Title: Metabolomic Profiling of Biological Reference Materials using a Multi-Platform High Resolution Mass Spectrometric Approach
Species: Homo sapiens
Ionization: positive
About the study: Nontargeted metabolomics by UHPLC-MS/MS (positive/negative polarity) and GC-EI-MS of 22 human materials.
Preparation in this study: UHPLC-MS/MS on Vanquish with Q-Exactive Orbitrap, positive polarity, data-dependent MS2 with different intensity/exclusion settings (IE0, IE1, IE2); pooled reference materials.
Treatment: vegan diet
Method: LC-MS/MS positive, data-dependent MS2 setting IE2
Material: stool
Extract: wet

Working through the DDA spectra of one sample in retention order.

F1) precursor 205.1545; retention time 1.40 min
72.0807; 999 "C4H10N+" / 89.1072; 54 "C4H13N2+" / 90.9765; 319 / 98.0962; 85 "C6H12N+" / 143.1178; 66 "C7H15N2O+ (loss of C2H6O2)" / 144.1017; 76 "C7H14NO2+ (loss of C2H7NO)" / 170.1171; 80 "C9H16NO2+ (loss of H2O + NH3)" / 187.1437; 193 "C9H19N2O2+ (loss of H2O)" / 188.1278; 273 "C9H18NO3+ (loss of NH3)" / 205.1544; 661 "C9H21N2O3+ precursor"
-> Ion C9H21N2O3+, likely [M+H]+ of C9H20N2O3; structure open. Confidence 0.95.

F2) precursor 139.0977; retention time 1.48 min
81.0446; 531 "C4H5N2+ (loss of C2H6N2)" / 122.0711; 595 "C6H8N3+ (loss of NH3)" / 139.0976; 999 "C6H11N4+ precursor"
-> Ion formula C6H11N4+; adduct and structure open. Likely class: Diazines. Confidence 1.00.

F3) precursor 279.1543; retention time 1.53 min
81.0335; 185 "C5H5O+" / 84.0807; 735 "C5H10N+" / 128.0704; 999 "C6H10NO2+" / 130.0862; 588 "C6H12NO2+" / 147.1124; 192 "C6H15N2O2+" / 225.1228; 701 "C11H17N2O3+ (loss of 3 H2O)" / 243.1336; 509 "C11H19N2O4+ (loss of 2 H2O)" / 261.1146; 482 / 261.1441; 247 "C11H21N2O5+ (loss of H2O)" / 279.1551; 646 "C11H23N2O6+ precursor"
-> Ion C11H23N2O6+, likely [M+H]+ of C11H22N2O6; structure open. Likely class: Carboxylic acids and derivatives. Confidence 0.96.
Ranked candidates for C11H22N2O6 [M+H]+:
  40% NC(CCCCNCC(=O)C(O)C(O)CO)C(=O)O
  23% NC(CCCCNCC1(O)OCC(O)C1O)C(=O)O
  37% not listed

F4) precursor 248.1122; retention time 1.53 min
99.0439; 30 "C5H7O2+" / 138.0910; 38 "C8H12NO+" / 158.0809; 30 "C7H12NO3+ (loss of C3H6O3)" / 168.0652; 31 "C8H10NO3+ (loss of C2H8O3)" / 184.0961; 45 "C9H14NO3+ (loss of CH2O2 + H2O)" / 186.0754; 30 "C8H12NO4+ (loss of C2H6O2)" / 200.0919; 47 "C9H14NO4+ (loss of CH4O2)" / 212.0911; 125 "C10H14NO4+ (loss of 2 H2O)" / 230.1017; 392 "C10H16NO5+ (loss of H2O)" / 248.1120; 999 "C10H18NO6+ precursor"
-> Ion C10H18NO6+, likely [M+H]+ of C10H17NO6; structure open. Confidence 0.73.

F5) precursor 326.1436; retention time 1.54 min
81.0335; 88 "C5H5O+" / 146.0811; 119 "C6H12NO3+" / 188.0909; 55 "C8H14NO4+" / 242.1015; 146 "C11H16NO5+ (loss of CH8O4)" / 260.1120; 107 "C11H18NO6+ (loss of CH6O3)" / 272.1122; 112 "C12H18NO6+ (loss of 3 H2O)" / 282.0348; 71 / 290.1228; 231 "C12H20NO7+ (loss of 2 H2O)" / 308.1330; 999 "C12H22NO8+ (loss of H2O)" / 326.1435; 889 "C12H24NO9+ precursor"
-> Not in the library, but it fragments like a known compound (O=CC(NCC(O)C(O)CO)C(O)C(O)C(O)CO) offset by +42.0106 = +C2H2O. Likely C12H23NO9, observed as [M+H]+. Treat the relationship as a lead only.

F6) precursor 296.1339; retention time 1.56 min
81.0333; 47 / 99.0439; 79 "C5H7O2+" / 162.0758; 261 / 216.0864; 47 "C9H14NO5+ (loss of C2H8O3)" / 230.1019; 105 "C10H16NO5+ (loss of CH6O3)" / 234.0971; 50 / 242.1016; 90 "C11H16NO5+ (loss of 3 H2O)" / 260.1123; 549 "C11H18NO6+ (loss of 2 H2O)" / 278.1228; 999 "C11H20NO7+ (loss of H2O)" / 296.1333; 834 "C11H22NO8+ precursor"
-> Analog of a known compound (O=CC(NCC(O)CO)C(O)C(O)C(O)CO); mass difference +42.0106, +C2H2O. Formula C11H21NO8, [M+H]+. Treat the relationship as a lead only.

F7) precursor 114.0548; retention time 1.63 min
68.0495; 111 "C4H6N+ (loss of CH2O2)" / 70.0651; 999 "C4H8N+ (loss of CO2)" / 71.0684; 216 / 72.9371; 203 / 90.9476; 135 / 91.0572; 128 / 114.0548; 227 "C5H8NO2+ precursor"
-> Ion formula C5H8NO2+; adduct and structure open. Possibly formed in the source. Confidence 0.97.

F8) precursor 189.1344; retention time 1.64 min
60.0558; 268 / 70.0651; 184 "C4H8N+" / 72.0808; 152 "C4H10N+" / 74.0712; 235 / 84.0807; 148 "C5H10N+" / 116.0704; 161 "C5H10NO2+ (loss of C2H7N3)" / 130.0862; 325 "C6H12NO2+ (loss of CH5N3)" / 132.0656; 122 / 172.1081; 111 "C7H14N3O2+ (loss of NH3)" / 189.1345; 999 "C7H17N4O2+ precursor"
-> Ion C7H17N4O2+, likely [M+H]+ of C7H16N4O2; structure open. Confidence 0.98.
Ranked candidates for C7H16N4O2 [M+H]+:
  44% Targinine, CNC(=N)NCCCC(N)C(=O)O
  3% N(5)-methyl-arginine, CN(CCCC(N)C(=O)O)C(=N)N
  53% not listed

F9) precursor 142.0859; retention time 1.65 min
70.0651; 246 "C4H8N+ (loss of C3H4O2)" / 72.9370; 122 / 90.9475; 84 / 96.0442; 82 "C5H6NO+ (loss of C2H6O)" / 98.0599; 154 "C5H8NO+ (loss of C2H4O)" / 113.9635; 207 / 114.0548; 85 "C5H8NO2+ (loss of C2H4)" / 125.0596; 134 "C7H9O2+ (loss of NH3)" / 131.9742; 122 / 142.0861; 999 "C7H12NO2+ precursor"
-> Ion formula C7H12NO2+; adduct and structure open. Confidence 0.96.
Ranked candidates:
  11% Icofungipen, C=C1CC(N)C(C(=O)O)C1 as [M+H]+
  9% 8-azabicyclo[3.2.1]octane-1,2,7-triol, OC1CCC2CC(O)C1(O)N2 as [M+H-H2O]+
  80% not listed

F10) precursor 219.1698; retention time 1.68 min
84.0807; 110 "C5H10N+" / 102.0912; 250 "C5H12NO+" / 130.0861; 95 "C6H12NO2+ (loss of C4H11NO)" / 132.0654; 82 "C5H10NO3+ (loss of C5H13N)" / 147.0137; 35 / 154.1225; 38 "C9H16NO+ (loss of CH7NO2)" / 183.1491; 80 "C10H19N2O+ (loss of 2 H2O)" / 201.1595; 36 "C10H21N2O2+ (loss of H2O)" / 202.1435; 218 "C10H20NO3+ (loss of NH3)" / 219.1699; 999 "C10H23N2O3+ precursor"
-> Ion formula C10H23N2O3+; adduct and structure open. Likely class: Carboxylic acids and derivatives. Confidence 0.96.

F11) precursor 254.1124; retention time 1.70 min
145.0757; 25 "C9H9N2+" / 162.1021; 28 "C9H12N3+ (loss of C2H4O4)" / 163.0861; 75 "C9H11N2O+ (loss of C2H5NO3)" / 173.0709; 28 "C10H9N2O+ (loss of CH7NO3)" / 181.0967; 23 "C9H13N2O2+ (loss of C2H3NO2)" / 190.0971; 304 "C10H12N3O+ (loss of CH2O2 + H2O)" / 192.1121; 17 "C10H14N3O+ (loss of CH2O3)" / 208.1075; 214 "C10H14N3O2+ (loss of CH2O2)" / 236.1023; 110 "C11H14N3O3+ (loss of H2O)" / 254.1128; 999 "C11H16N3O4+ precursor"
-> Ion C11H16N3O4+, likely [M+H]+ of C11H15N3O4; structure open. Likely class: Carboxylic acids and derivatives. Confidence 0.82.

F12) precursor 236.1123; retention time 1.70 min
74.0600; 137 "C3H8NO+" / 99.0440; 105 "C5H7O2+" / 120.0652; 90 "C4H10NO3+" / 144.0653; 51 "C6H10NO3+ (loss of C3H8O3)" / 146.0809; 49 "C6H12NO3+ (loss of C3H6O3)" / 162.0756; 47 "C6H12NO4+ (loss of C3H6O2)" / 192.0865; 309 "C7H14NO5+ (loss of C2H4O)" / 200.0915; 113 "C9H14NO4+ (loss of 2 H2O)" / 218.1022; 495 "C9H16NO5+ (loss of H2O)" / 236.1122; 999 "C9H18NO6+ precursor"
-> Ion C9H18NO6+, likely [M+H]+ of C9H17NO6; structure open. Confidence 0.84.

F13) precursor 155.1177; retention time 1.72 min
93.0697; 113 "C7H9+ (loss of CH6N2O)" / 95.0601; 37 "C5H7N2+ (loss of C3H8O)" / 95.0854; 52 "C7H11+ (loss of CH4N2O)" / 96.0806; 117 "C6H10N+ (loss of C2H5NO)" / 121.0646; 115 / 131.0190; 33 / 137.0707; 60 / 138.0912; 360 "C8H12NO+ (loss of NH3)" / 139.0752; 61 / 155.1175; 999 "C8H15N2O+ precursor"
-> Ion formula C8H15N2O+; adduct and structure open. Confidence 0.99.

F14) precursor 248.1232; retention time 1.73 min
70.0651; 135 "C4H8N+" / 113.0707; 210 "C5H9N2O+" / 159.0761; 123 "C6H11N2O3+ (loss of C3H7NO2)" / 169.0970; 60 "C8H13N2O2+ (loss of CH5NO3)" / 171.0762; 91 "C7H11N2O3+ (loss of C2H7NO2)" / 185.0917; 265 "C8H13N2O3+ (loss of CH5NO2)" / 195.0764; 50 "C9H11N2O3+ (loss of 2 H2O + NH3)" / 213.0865; 322 "C9H13N2O4+ (loss of H2O + NH3)" / 230.1012; 104 / 231.0970; 999 "C9H15N2O5+ (loss of NH3)"
-> Ion C9H18N3O5+, likely [M+H]+ of C9H17N3O5; structure open. Likely class: Carboxylic acids and derivatives. Confidence 0.96.

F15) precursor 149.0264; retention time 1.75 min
56.9650; 21 / 57.0337; 68 "C3H5O+ (loss of C2H4O2S)" / 61.0108; 75 "C2H5S+ (loss of C3H4O3)" / 62.9900; 23 "CH3OS+ (loss of C4H6O2)" / 65.0056; 170 "CH5OS+ (loss of C4H4O2)" / 85.0283; 33 "C4H5O2+ (loss of CH4OS)" / 85.0474; 22 / 103.0944; 31 / 121.0316; 108 "C4H9O2S+ (loss of CO)" / 149.0264; 999 "C5H9O3S+ precursor"
-> Ion formula C5H9O3S+; adduct and structure open. Confidence 0.95.

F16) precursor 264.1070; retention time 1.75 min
97.0282; 206 "C5H5O2+" / 102.0548; 208 "C4H8NO2+" / 120.0653; 237 "C4H10NO3+" / 144.0653; 488 "C6H10NO3+" / 173.9604; 231 / 186.0757; 349 "C8H12NO4+ (loss of C2H6O3)" / 198.0756; 174 "C9H12NO4+ (loss of CH6O3)" / 220.0811; 364 "C8H14NO6+ (loss of C2H4O)" / 246.0965; 846 "C10H16NO6+ (loss of H2O)" / 264.1072; 999 "C10H18NO7+ precursor"
-> Ion formula C10H18NO7+; adduct and structure open. Confidence 0.98.

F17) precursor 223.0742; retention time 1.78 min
56.0498; 46 "C3H6N+" / 124.0391; 109 "C6H6NO2+ (loss of CH9NO2S)" / 159.0761; 999 "C6H11N2O3+ (loss of CH4OS)" / 166.0531; 214 "C5H12NO3S+ (loss of C2H3NO)" / 179.0926; 44 / 188.0370; 41 "C7H10NO3S+ (loss of H2O + NH3)" / 205.0899; 48 / 207.0310; 100
-> Ion C7H15N2O4S+, likely [M+H]+ of C7H14N2O4S; structure open. Likely class: Carboxylic acids and derivatives. Confidence 0.91.
Ranked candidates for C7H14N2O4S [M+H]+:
  8% CS(=O)CCC(NC(=O)CN)C(=O)O (in silico)
  7% 2-[[(2S)-2-amino-4-methylsulfinylbutanoyl]amino]acetic acid, CS(=O)CCC(N)C(=O)NCC(=O)O (in silico)
  85% not listed

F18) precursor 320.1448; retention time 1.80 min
70.0651; 157 "C4H8N+" / 116.0704; 120 "C5H10NO2+" / 159.0762; 92 "C6H11N2O3+" / 237.0865; 109 "C11H13N2O4+ (loss of CH9NO3)" / 242.1134; 127 "C10H16N3O4+ (loss of C2H6O3)" / 254.1127; 138 "C11H16N3O4+ (loss of CH6O3)" / 256.1287; 131 "C11H18N3O4+ (loss of CH2O2 + H2O)" / 274.1397; 117 "C11H20N3O5+ (loss of CH2O2)" / 285.1076; 101 "C12H17N2O6+ (loss of H2O + NH3)" / 302.1341; 999 "C12H20N3O6+ (loss of H2O)"
-> Ion formula C12H22N3O7+; adduct and structure open. Confidence 1.00.

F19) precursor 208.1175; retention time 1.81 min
88.0755; 38 "C4H10NO+" / 98.0598; 33 "C5H8NO+" / 116.0706; 32 "C5H10NO2+ (loss of C3H8O3)" / 144.1015; 45 "C7H14NO2+ (loss of CH2O2 + H2O)" / 146.0808; 74 "C6H12NO3+ (loss of C2H6O2)" / 162.0545; 56 / 162.1122; 608 "C7H16NO3+ (loss of CH2O2)" / 172.0964; 103 "C8H14NO3+ (loss of 2 H2O)" / 190.1073; 165 "C8H16NO4+ (loss of H2O)" / 208.1177; 999 "C8H18NO5+ precursor"
-> Ion C8H18NO5+, likely [M+H]+ of C8H17NO5; structure open. Likely class: Carboxylic acids and derivatives. Confidence 0.98.
Ranked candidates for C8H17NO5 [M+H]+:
  8% CC(C)(NCC(O)C(O)CO)C(=O)O
  3% CCC(NCC(O)C(O)CO)C(=O)O (in silico)
  89% not listed

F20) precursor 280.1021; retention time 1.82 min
81.0334; 147 "C5H5O+" / 97.0283; 153 "C5H5O2+" / 130.0497; 149 "C5H8NO3+" / 180.0651; 352 "C9H10NO3+" / 216.0861; 200 "C9H14NO5+ (loss of CH2O2 + H2O)" / 226.0704; 409 "C10H12NO5+ (loss of 3 H2O)" / 234.1333; 99 / 244.0808; 584 "C10H14NO6+ (loss of 2 H2O)" / 262.0915; 999 "C10H16NO7+ (loss of H2O)" / 262.1267; 124
-> Ion C10H18NO8+, likely [M+H]+ of C10H17NO8; structure open. Confidence 0.96.
Ranked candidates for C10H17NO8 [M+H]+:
  7% O=C(O)CCC(NCC1(O)OCC(O)C1O)C(=O)O (in silico)
  4% O=C(O)CCC(NCC(=O)C(O)C(O)CO)C(=O)O (in silico)
  4% NC(CCC(=O)O)C(=O)OCC1OC(O)C(O)C1O
  85% not listed
